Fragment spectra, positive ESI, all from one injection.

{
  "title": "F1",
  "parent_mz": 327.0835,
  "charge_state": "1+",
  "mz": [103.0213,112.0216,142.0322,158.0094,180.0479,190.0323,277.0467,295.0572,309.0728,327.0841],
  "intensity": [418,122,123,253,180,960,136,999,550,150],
  "label": ["C4H7OS+","C5H6NS+","C6H8NOS+","C6H8NS2+","C9H10NOS+","C10H8NOS+","C13H13N2OS2+","C13H15N2O2S2+","C14H17N2O2S2+","C14H19N2O3S2+ (precursor)"]
}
Ion C14H19N2O3S2+, likely [M+H]+ of C14H18N2O3S2; structure open. Eluted at 6.7 min.
Structure candidates for C14H18N2O3S2 [M+H]+, most likely first: COC(O)C1CSC(C2CSC(c3ccccc3O)=N2)N1 (in silico) (0.20); not listed (0.80)

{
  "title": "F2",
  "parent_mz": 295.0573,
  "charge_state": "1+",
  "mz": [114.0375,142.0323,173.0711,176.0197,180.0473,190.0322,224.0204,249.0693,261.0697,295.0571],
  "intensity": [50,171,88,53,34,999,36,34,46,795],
  "label": ["C5H8NS+","C6H8NOS+","C10H9N2O+","C6H10NOS2+","","C10H8NOS+","","","C13H13N2O2S+","C13H15N2O2S2+ (precursor)"]
}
Composition C13H15N2O2S2+; not identified further. Possibly formed in the source. Eluted at 6.5 min.

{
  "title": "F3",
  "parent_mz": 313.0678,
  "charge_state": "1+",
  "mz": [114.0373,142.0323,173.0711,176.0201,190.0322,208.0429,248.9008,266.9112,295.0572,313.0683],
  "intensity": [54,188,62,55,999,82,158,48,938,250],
  "label": ["C5H8NS+","C6H8NOS+","C10H9N2O+","C6H10NOS2+","C10H8NOS+","C10H10NO2S+","","","C13H15N2O2S2+","C13H17N2O3S2+ (precursor)"]
}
Ion C13H17N2O3S2+, likely [M+H]+ of C13H16N2O3S2; structure open. Eluted at 6.6 min.
Structure candidates for C13H16N2O3S2 [M+H]+, most likely first: Oc1ccccc1C1=NC(C2NC(C(O)O)CS2)CS1 (in silico) (0.18); not listed (0.82)

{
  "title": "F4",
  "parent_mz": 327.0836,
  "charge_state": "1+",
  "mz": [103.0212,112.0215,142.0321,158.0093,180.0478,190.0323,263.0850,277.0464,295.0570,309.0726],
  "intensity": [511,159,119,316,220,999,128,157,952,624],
  "label": ["C4H7OS+","C5H6NS+","C6H8NOS+","C6H8NS2+","C9H10NOS+","C10H8NOS+","C13H15N2O2S+","C13H13N2OS2+","C13H15N2O2S2+","C14H17N2O2S2+"]
}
Ion C14H19N2O3S2+, likely [M+H]+ of C14H18N2O3S2; structure open. Eluted at 6.6 min.
Structure candidates for C14H18N2O3S2 [M+H]+, most likely first: COC(O)C1CSC(C2CSC(c3ccccc3O)=N2)N1 (in silico) (0.20); not listed (0.80)

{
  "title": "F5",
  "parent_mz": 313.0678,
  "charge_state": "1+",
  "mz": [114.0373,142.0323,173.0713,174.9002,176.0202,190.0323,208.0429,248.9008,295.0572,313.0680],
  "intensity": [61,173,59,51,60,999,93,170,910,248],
  "label": ["C5H8NS+","C6H8NOS+","C10H9N2O+","","C6H10NOS2+","C10H8NOS+","C10H10NO2S+","","C13H15N2O2S2+","C13H17N2O3S2+ (precursor)"]
}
Ion C13H17N2O3S2+, likely [M+H]+ of C13H16N2O3S2; structure open. Eluted at 6.5 min.
Structure candidates for C13H16N2O3S2 [M+H]+, most likely first: Oc1ccccc1C1=NC(C2NC(C(O)O)CS2)CS1 (in silico) (0.18); not listed (0.82)

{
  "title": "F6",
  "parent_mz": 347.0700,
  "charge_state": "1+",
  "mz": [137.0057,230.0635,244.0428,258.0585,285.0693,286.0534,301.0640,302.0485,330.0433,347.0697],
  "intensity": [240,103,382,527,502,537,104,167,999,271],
  "label": ["C7H5OS+","C13H12NOS+","C13H10NO2S+","C14H12NO2S+","C15H13N2O2S+","C15H12NO3S+","C15H13N2O3S+","C15H12NO4S+","C16H12NO5S+","C16H15N2O5S+ (precursor)"]
}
Composition C16H15N2O5S+; not identified further. Eluted at 6.5 min.

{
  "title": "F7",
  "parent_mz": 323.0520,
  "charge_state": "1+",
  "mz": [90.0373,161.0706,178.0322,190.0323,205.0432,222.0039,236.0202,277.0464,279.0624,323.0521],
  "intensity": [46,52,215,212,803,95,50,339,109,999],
  "label": ["C3H8NS+","C9H9N2O+","C9H8NOS+","C10H8NOS+","C10H9N2OS+","C10H8NOS2+","C11H10NOS2+","C13H13N2OS2+","C13H15N2OS2+","C14H15N2O3S2+ (precursor)"]
}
Composition C14H15N2O3S2+; not identified further. Eluted at 6.6 min.

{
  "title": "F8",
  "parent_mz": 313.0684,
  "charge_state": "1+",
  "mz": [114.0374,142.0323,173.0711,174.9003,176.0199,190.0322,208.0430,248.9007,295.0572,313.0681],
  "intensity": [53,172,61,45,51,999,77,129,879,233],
  "label": ["C5H8NS+","C6H8NOS+","C10H9N2O+","","C6H10NOS2+","C10H8NOS+","C10H10NO2S+","","C13H15N2O2S2+","C13H17N2O3S2+ (precursor)"]
}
Ion C13H17N2O3S2+, likely [M+H]+ of C13H16N2O3S2; structure open. Eluted at 6.4 min.
Structure candidates for C13H16N2O3S2 [M+H]+, most likely first: Oc1ccccc1C1=NC(C2NC(C(O)O)CS2)CS1 (in silico) (0.18); not listed (0.82)

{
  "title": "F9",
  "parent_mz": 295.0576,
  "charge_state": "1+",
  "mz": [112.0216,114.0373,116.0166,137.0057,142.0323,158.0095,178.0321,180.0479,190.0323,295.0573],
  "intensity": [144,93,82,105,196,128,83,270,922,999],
  "label": ["C5H6NS+","C5H8NS+","C4H6NOS+","C7H5OS+","C6H8NOS+","C6H8NS2+","C9H8NOS+","C9H10NOS+","C10H8NOS+","C13H15N2O2S2+ (precursor)"]
}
Ion C13H15N2O2S2+, likely [M+H]+ of C13H14N2O2S2; structure open. Eluted at 6.4 min.
Structure candidates for C13H14N2O2S2 [M+H]+, most likely first: O=CC1CSC(C2CSC(c3ccccc3O)=N2)N1 (in silico) (0.20); not listed (0.80)

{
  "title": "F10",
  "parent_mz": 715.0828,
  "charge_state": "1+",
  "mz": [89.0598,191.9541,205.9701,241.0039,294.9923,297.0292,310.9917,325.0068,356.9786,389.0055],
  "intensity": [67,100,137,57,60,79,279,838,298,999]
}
Unknown. Eluted at 6.7 min.

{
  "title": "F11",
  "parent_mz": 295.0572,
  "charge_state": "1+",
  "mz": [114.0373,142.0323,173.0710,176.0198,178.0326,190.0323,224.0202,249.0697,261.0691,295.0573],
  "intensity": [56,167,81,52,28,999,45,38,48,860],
  "label": ["C5H8NS+","C6H8NOS+","C10H9N2O+","C6H10NOS2+","","C10H8NOS+","C10H10NOS2+","","C13H13N2O2S+","C13H15N2O2S2+ (precursor)"]
}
Composition C13H15N2O2S2+; not identified further. Possibly formed in the source. Eluted at 6.6 min.

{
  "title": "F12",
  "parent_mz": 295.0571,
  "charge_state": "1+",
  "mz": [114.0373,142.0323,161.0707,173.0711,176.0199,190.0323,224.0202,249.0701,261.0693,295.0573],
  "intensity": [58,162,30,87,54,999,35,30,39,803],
  "label": ["C5H8NS+","C6H8NOS+","","C10H9N2O+","C6H10NOS2+","C10H8NOS+","","","","C13H15N2O2S2+ (precursor)"]
}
Composition C13H15N2O2S2+; not identified further. Possibly formed in the source. Eluted at 6.7 min.

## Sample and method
Species: Escherichia coli
Mass spectrometer: Q Exactive
Method: chelomics
Strain: Nissle
Treatment: domoic acid
Material: culture extract
Dataset: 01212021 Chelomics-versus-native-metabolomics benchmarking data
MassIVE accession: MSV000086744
